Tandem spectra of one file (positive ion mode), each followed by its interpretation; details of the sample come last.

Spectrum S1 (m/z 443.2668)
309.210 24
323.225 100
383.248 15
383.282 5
No annotation. Retention 3.1 min.

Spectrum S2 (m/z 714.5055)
184.073 21 C5H15NO4P+
573.486 100 C37H65O4+
Composition C39H73NO8P+; not identified further. Class: Glycerophospholipids. Estimated probability 0.95. Retention 6.0 min.

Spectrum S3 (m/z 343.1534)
105.034 25 C7H5O+
163.075 100 C10H11O2+
256.170 5
308.267 5
Composition C20H23O5+; not identified further. Another ion of the same compound would help confirm this. Estimated probability 0.93. Retention 0.9 min.

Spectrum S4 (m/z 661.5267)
184.073 53 C5H15NO4P+
643.514 2
661.526 100 C36H74N2O6P+ (precursor)
Likely formula C36H73N2O6P ([M+H]+, ion C36H74N2O6P+). Class: Sphingolipids. Estimated probability 0.99. Retention 4.7 min.

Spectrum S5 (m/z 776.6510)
184.072 13 C9H12O4+•
477.355 1
479.377 1
579.539 2 C37H71O4+
601.520 1
669.366 1
716.444 1
716.468 2
716.495 1
720.562 2
723.502 1
723.653 1
774.160 1
776.653 100 C44H91NO7P+ (precursor)
Level 3: PC O-36:0 | C44H90NO7P | [M+H]+. Retention 8.0 min.

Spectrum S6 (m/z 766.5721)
184.073 3 C5H15NO4P+
293.281 1
361.275 3 C23H37O3+
378.278 10
389.305 24 C25H41O3+
406.310 2
512.316 1 C27H47NO6P+
580.533 1
581.536 2
625.555 9 C42H73O3+
748.559 2
766.573 100 C44H81NO7P+ (precursor)
Composition C44H81NO7P+; not identified further. Class: Glycerophospholipids. Estimated probability 0.99. Retention 7.3 min.

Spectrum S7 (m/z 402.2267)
133.065 100 C9H9O+
171.117 9 C13H15+
235.133 4 C14H19O3+
251.128 71 C14H19O4+
339.196 4 C22H27O3+
367.191 6 C23H27O4+
385.201 27 C23H29O5+
402.225 9 C23H32NO5+ (precursor)
Tentative composition C23H32NO5+. Estimated probability 0.67. Retention 0.8 min.

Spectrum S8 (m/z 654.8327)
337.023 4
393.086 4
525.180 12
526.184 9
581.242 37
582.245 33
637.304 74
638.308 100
Not annotated. Retention 2.5 min.

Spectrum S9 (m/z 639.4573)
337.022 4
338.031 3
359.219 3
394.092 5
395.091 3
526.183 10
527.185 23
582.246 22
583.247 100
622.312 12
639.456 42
Not annotated. Retention 2.5 min.

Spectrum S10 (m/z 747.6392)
88.075 4
88.113 100 C5H14N+
89.116 25
102.128 9 C6H16N+
311.317 3
640.639 7
641.618 5
681.626 22
687.627 18
747.643 69 C49H83N2O3+ (precursor)
Composition C49H83N2O3+; not identified further. Another ion of the same compound would help confirm this. Estimated probability 0.96. Retention 9.2 min.

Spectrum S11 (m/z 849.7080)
184.072 37 C9H12O4+•
185.076 4
762.597 100 C42H85NO8P+
791.627 22 C43H88N2O8P+
Composition C47H98N2O8P+; not identified further. Estimated probability 0.96. Retention 7.1 min.

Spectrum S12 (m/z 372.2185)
119.085 3
129.068 3
131.085 4
133.064 11
144.093 8
157.101 3
159.117 100 C12H15+
205.123 27 C13H17O2+
309.184 5 C21H25O2+
355.106 5
355.190 16 C22H27O4+
372.213 16 C22H30NO4+ (precursor)
Likely formula C22H26O4 ([M+NH4]+, ion C22H30NO4+). Estimated probability 0.94. Retention 1.5 min.

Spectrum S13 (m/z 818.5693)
184.073 16 C5H15NO4P+
185.073 1
550.321 1
584.518 1
635.491 1
645.484 3 C36H70O7P+
646.489 3
647.494 2 C42H65NO4+•
731.602 1
759.486 1
769.473 3
770.463 2
770.494 2
801.494 2
806.572 13
807.576 22
808.576 13
818.568 100 C47H81NO8P+ (precursor)
Level 4: C47H81NO8P+. Retention 6.0 min.

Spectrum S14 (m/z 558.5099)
285.242 26 C17H33O3+
313.274 24 C19H37O3+
341.305 4 C21H41O3+
523.470 100 C33H63O4+
541.411 7
541.479 6
558.509 34 C33H68NO5+ (precursor)
[M+NH4]+ of DG 14:0_16:0, C33H64O5 (rule-based lipid annotation). Retention 7.3 min.

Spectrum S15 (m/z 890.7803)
545.456 4
569.457 2
575.501 4
577.517 4 C37H69O4+
591.498 48 C37H67O5+
593.515 2 C37H69O5+
603.534 22 C39H71O4+
617.512 10 C39H69O5+
855.740 2
873.749 9
890.773 100 C55H104NO7+ (precursor)
Tentative: TG 52:3;O (C55H100O7, [M+NH4]+). Belongs to triacylglycerol. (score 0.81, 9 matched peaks). Retention 9.6 min.

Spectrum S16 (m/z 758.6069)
86.098 5
125.000 11 C2H6O4P+
184.073 100 C5H15NO4P+
184.857 7
184.962 6
185.065 5
185.168 5
496.340 7 C24H51NO7P+
502.328 3
575.502 3
756.149 18
Precursor ion composition C43H85NO7P+; no structure assigned. Retention 6.1 min.

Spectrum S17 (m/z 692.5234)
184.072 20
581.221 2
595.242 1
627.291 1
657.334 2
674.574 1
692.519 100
phosphatidylcholine; PC 29:0; C37H74NO8P; [M+H]+. Retention 5.5 min.

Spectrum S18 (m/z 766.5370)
184.074 85
185.076 9
561.483 5
577.518 100
583.470 19
623.504 5
624.505 9
625.511 55
707.465 21 C38H69NaO8P+
749.533 11 C41H77NNaO7P+•
754.529 7
Composition C41H78NNaO8P+; not identified further. Class: Glycerophospholipids. Estimated probability 0.95. Retention 5.9 min.

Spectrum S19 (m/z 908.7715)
293.226 1
311.238 2 C22H31O+
561.488 3 C36H65O4+
563.502 19 C36H67O4+
575.498 1
587.504 2 C38H67O4+
589.516 3 C38H69O4+
609.486 3 C40H65O4+
611.506 1 C40H67O4+
621.485 1
623.499 2
628.599 1
635.502 1 C42H67O4+
649.522 3 C43H69O4+
826.697 10 C52H92NO6+
890.833 2
891.739 5
908.769 100 C58H102NO6+ (precursor)
Composition C58H102NO6+; not identified further. Class: Glycerolipids. Estimated probability 0.98. Retention 10.1 min.

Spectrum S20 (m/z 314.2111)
91.055 4 C7H7+
119.086 100 C9H11+
249.165 9 C19H21+
261.162 5
279.176 15 C20H23O+
279.229 5
297.242 5
314.211 17 C20H28NO2+ (precursor)
Likely formula C20H24O2 ([M+NH4]+, ion C20H28NO2+). Estimated probability 0.79. Retention 1.2 min.

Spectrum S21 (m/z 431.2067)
103.135 4
105.070 7 C8H9+
111.045 5 C6H7O2+
119.084 9
133.065 100 C9H9O+
135.081 11 C9H11O+
136.938 8
238.135 4
279.124 14 C15H19O5+
281.149 4
297.134 85 C15H21O6+
333.118 8
349.209 5
413.195 5 C24H29O6+
414.171 13
414.193 7
414.212 4
414.265 5
Likely formula C24H30O7 ([M+H]+, ion C24H31O7+). Estimated probability 0.93. Retention 0.5 min.

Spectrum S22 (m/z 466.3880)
177.166 3
189.162 4
259.009 3
277.216 4
279.232 17 C18H31O2+
283.244 3
291.233 3
319.262 5 C21H35O2+
333.276 4
371.333 3
385.352 7
389.341 14 C26H45O2+
395.324 11
403.357 100 C27H47O2+
413.339 76
431.351 92 C28H47O3+
449.362 87 C28H49O4+
466.388 75 C28H52NO4+ (precursor)
Composition C28H52NO4+; not identified further. Estimated probability 1.00. Retention 1.9 min.

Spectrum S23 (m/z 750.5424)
203.180 1 C15H23+
269.227 1 C20H29+
292.301 1
294.317 1 C20H40N+
307.302 1 C21H39O+
359.259 25 C23H35O3+
361.275 25 C23H37O3+
364.262 4
387.290 10 C25H39O3+
390.278 18
392.293 17
466.331 1
482.268 2 C25H41NO6P+
484.282 3 C25H43NO6P+
609.525 21 C41H69O3+
732.532 3 C43H75NO6P+
748.147 1
750.543 100 C43H77NO7P+ (precursor)
Lipid PE O-38:6 (C43H76NO7P, [M+H]+); chains and positions are not fixed. Estimated probability 0.98. Retention 6.8 min.

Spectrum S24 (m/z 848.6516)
184.073 12 C5H15NO4P+
415.271 1
789.558 1
789.673 1
790.633 16
848.652 100 C50H91NO7P+ (precursor)
ether phosphatidylcholine; PC O-42:6; C50H90NO7P; [M+H]+. Retention 7.6 min.

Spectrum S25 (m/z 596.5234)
515.481 6 C35H63O2+
525.465 14 C36H61O2+
543.476 64 C36H63O3+
561.485 100 C36H65O4+
579.497 42 C36H67O5+
596.517 29
Tentative composition C36H70NO5+. Estimated probability 0.76. Retention 3.6 min.

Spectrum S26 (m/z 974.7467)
264.270 11 C18H34N+
602.630 4
614.612 8
614.635 3
632.634 66 C42H82NO2+
650.647 16 C42H84NO3+
794.672 3 C44H92NO10+
794.705 3
914.682 18
956.740 74 C54H102NO12+
974.742 100 C54H104NO13+ (precursor)
Level 3: C54H103NO13 | [M+H]+ | Hex2Cer 18:1;O2/24:0 or isomer. Class: dihexosylceramide. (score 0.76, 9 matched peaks). Retention 8.1 min.

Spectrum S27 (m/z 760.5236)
125.000 6 C2H6O4P+
184.072 100 C9H12O4+•
185.075 58
186.077 32
758.146 10
Level 3: PC O-36:8 | C44H74NO7P | [M+H]+. Only the total of carbons and double bonds is known. Retention 6.2 min.

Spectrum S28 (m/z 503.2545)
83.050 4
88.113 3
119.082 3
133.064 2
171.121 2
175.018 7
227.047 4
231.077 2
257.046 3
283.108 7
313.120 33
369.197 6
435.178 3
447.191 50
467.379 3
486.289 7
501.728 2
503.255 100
Unknown. Retention 1.9 min.

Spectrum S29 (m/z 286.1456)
115.054 15 C9H7+
135.044 12 C8H7O2+
143.050 11 C10H7O+
159.044 3
171.045 10 C11H7O2+
173.059 4 C11H9O2+
201.055 67 C12H9O3+
209.115 2
286.145 100 C17H20NO3+ (precursor)
Composition C17H20NO3+; not identified further. Class: Benzodioxoles. Estimated probability 1.00. Retention 0.6 min.

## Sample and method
Organism or sample type: Homo sapiens
Run details: clinical group: scleroderma, low risk of PAH; material: plasma; treatment: peak exercise; method: reversed-phase LC-MS, positive mode, QTOF
Project: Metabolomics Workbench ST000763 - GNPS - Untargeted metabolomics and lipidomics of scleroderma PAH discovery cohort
